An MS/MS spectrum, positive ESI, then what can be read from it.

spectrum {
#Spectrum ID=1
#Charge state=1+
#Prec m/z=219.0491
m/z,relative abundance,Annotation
45.0334,546,C2H5O+
45.0418,121,
55.0183,150,C3H3O+
59.0137,65,
61.0291,620,C2H5O2+
62.0336,75,
70.0299,107,
71.0130,734,C3H3O2+
75.0440,999,C3H7O2+
76.0500,120,
85.0005,77,
87.0444,205,C4H7O2+
88.0486,75,
89.0243,102,
92.0592,68,
101.0589,109,C5H9O2+
103.0387,614,C4H7O3+
131.0333,223,C5H7O4+
159.0293,762,C6H7O5+
160.0420,94,
186.0394,69,
187.0219,116,
}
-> Ion formula C8H11O7+; adduct and structure open. Retention time: 3.6 min.

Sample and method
Source: Nepenthes x ventrata
Instrument: Bruker Daltonics maXis series
Sample: extract: polar (methanol buffer); material: leaf blade; time: 72 h; treatment: untreated (no prey); method: concentrated injection, positive mode
Data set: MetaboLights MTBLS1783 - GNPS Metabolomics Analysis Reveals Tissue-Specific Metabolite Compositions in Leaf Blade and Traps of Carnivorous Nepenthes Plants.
